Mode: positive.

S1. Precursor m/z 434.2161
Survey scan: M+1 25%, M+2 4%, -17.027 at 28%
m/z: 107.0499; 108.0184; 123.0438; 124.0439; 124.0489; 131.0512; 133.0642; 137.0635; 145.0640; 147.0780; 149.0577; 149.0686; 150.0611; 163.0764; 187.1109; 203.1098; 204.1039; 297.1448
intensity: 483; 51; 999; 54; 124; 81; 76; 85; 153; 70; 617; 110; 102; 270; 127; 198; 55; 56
assignment: C7H7O+; -; C7H7O2+; -; -; -; C9H9O+; -; C10H9O+; -; -; -; -; C10H11O2+; C13H15O+; -; -; -
What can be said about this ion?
Composition C23H32NO7+; not identified further. This ion alone may not settle the call. Estimated probability 0.95. Retention time: 21 s. Energy setting: 20.

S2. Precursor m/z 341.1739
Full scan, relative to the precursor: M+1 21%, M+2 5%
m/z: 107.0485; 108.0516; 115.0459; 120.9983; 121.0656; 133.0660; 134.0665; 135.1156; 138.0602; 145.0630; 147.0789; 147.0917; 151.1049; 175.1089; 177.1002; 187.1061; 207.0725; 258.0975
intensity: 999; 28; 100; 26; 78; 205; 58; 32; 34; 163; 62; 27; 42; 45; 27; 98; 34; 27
assignment: C7H7O+; -; -; -; C8H9O+; -; -; -; -; -; -; -; -; -; -; -; -; -
What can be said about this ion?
Composition C21H25O4+; not identified further. Estimated probability 0.94. Retention time: 23 s. Energy setting: 20.

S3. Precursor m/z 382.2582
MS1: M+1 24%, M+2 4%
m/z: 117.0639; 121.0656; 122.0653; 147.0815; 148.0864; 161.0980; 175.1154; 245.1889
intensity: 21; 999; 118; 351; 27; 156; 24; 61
assignment: -; C8H9O+; -; C10H11O+; -; -; -; C17H25O+
Annotation?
C21H36NO5+; most likely C21H32O5 as [M+NH4]+. No structure assigned. Likely class: Fatty Acyls. Estimated probability 0.99. Retention time: 93 s. Energy setting: 20.
Possible structures for C21H32O5 [M+NH4]+ (probability): 0.07 CCCCCC(CC(CCc1cccc(OC)c1)OC(C)=O)OC(C)=O (in silico); 0.03 CCCCCC(CC(CCc1ccc(OC)cc1)OC(C)=O)OC(C)=O (in silico); 0.90 none of these

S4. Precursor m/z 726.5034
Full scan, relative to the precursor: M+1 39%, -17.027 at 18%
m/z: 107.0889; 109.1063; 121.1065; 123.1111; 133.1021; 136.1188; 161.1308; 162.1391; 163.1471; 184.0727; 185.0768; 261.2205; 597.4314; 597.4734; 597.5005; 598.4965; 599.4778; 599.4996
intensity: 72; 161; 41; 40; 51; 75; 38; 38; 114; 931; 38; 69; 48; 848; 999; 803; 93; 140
assignment: -; -; -; -; C10H13+; -; -; -; C12H19+; C5H15NO4P+; -; C18H29O+; -; -; C36H70O4P+; C35H69NO4P+; -; -
Best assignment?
[M+H]+ of PC 32:4, C40H72NO8P (rule-based lipid annotation). Retention time: 222 s. Energy setting: 20.

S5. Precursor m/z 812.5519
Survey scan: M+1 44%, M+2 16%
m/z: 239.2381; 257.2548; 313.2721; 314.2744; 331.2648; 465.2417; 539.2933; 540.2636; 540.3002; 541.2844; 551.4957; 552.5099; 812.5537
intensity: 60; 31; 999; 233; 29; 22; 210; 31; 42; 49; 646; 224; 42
assignment: C16H31O+; -; C19H37O3+; -; -; -; -; -; C24H46NO12+; -; -; -; C41H82NO12S+ precursor
Best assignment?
Composition C41H82NO12S+; not identified further. Likely class: Glycerolipids. Estimated probability 1.00. Retention time: 230 s. Energy setting: 20.

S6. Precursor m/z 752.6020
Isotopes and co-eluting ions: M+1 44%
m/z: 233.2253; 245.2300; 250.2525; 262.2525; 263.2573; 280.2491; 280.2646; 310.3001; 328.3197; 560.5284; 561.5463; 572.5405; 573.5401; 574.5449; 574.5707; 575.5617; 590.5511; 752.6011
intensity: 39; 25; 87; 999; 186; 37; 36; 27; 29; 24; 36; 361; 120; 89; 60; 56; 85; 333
assignment: -; -; C17H32N+; C18H32N+; -; -; -; -; -; -; -; C38H70NO2+; C42H69+; -; -; -; C38H72NO3+; C44H82NO8+ precursor
Which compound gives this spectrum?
Composition C44H82NO8+; not identified further. Likely class: Sphingolipids. Estimated probability 0.95. Retention time: 271 s. Energy setting: 20.

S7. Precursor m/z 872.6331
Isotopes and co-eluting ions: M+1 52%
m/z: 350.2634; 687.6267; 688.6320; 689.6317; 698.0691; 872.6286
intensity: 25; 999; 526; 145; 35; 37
assignment: -; C45H83O4+; -; -; -; C48H91NO10P+ precursor
Annotation?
Level 3: PS 42:2 | C48H90NO10P | [M+H]+. Retention time: 326 s. Energy setting: 20.

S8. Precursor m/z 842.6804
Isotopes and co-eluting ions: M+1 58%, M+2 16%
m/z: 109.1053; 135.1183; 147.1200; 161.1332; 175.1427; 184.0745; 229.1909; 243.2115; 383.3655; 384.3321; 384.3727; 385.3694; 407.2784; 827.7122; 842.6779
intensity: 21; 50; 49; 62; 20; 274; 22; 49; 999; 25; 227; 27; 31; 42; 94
assignment: -; -; -; C12H17+; -; C12H10NO+; -; C18H27+; C28H47+; -; C28H48+•; -; -; -; C52H92NO7+ precursor
What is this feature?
Composition C52H92NO7+; not identified further. Likely class: Steroids and steroid derivatives. Estimated probability 0.97. Retention time: 348 s. Energy setting: 20.

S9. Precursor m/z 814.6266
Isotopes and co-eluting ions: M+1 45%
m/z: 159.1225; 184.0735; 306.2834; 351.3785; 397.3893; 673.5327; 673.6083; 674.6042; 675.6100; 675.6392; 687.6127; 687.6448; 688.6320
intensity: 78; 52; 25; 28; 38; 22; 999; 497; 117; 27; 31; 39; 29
assignment: -; C5H15NO4P+; -; -; -; -; -; -; -; -; -; -; -
What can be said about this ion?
Composition C46H89NO8P+; not identified further. Likely class: Glycerophospholipids. Estimated probability 0.94. Retention time: 349 s. Energy setting: 20.

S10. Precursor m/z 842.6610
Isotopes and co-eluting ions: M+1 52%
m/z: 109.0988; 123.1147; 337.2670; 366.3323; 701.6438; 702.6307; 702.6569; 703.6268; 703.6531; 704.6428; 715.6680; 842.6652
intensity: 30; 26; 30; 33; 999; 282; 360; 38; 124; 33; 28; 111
assignment: -; -; -; -; C46H85O4+; -; -; -; -; -; -; C48H93NO8P+ precursor
Which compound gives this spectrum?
Lipid: PE 43:2 (C48H92NO8P, [M+H]+). Retention time: 377 s. Energy setting: 20.

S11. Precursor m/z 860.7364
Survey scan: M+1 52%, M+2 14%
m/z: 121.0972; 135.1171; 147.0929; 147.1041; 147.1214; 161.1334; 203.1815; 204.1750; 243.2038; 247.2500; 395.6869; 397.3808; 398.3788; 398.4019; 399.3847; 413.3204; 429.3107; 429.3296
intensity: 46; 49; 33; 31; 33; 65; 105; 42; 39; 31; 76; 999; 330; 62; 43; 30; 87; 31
assignment: -; C10H15+; -; -; -; C12H17+; -; C14H22N+; -; -; -; C29H49+; C28H48N+; C25H52NO2+; -; -; -; -
What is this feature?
Composition C53H98NO7+; not identified further. Likely class: Steroids and steroid derivatives. Estimated probability 1.00. Retention time: 398 s. Energy setting: 20.

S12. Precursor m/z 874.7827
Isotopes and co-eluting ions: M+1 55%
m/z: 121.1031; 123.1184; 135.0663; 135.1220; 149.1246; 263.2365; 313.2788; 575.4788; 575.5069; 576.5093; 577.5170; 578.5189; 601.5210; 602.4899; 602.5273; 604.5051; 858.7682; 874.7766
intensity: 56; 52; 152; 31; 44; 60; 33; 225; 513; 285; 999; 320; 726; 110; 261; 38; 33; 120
assignment: -; -; -; -; -; C18H31O+; -; -; C37H67O4+; C37H68O4+•; C37H69O4+; -; C39H69O4+; C38H66O5+•; -; -; -; C55H104NO6+ precursor
Identity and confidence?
Lipid: TG 52:3 (C55H100O6, [M+NH4]+). Only the total of carbons and double bonds is known. Retention time: 513 s. Energy setting: 20.

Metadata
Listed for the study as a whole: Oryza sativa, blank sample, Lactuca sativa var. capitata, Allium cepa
Acquired on: Waters Xevo G2 Q-Tof
This injection: tissue: leaf, stem; organism: Zingiber officinale
Title: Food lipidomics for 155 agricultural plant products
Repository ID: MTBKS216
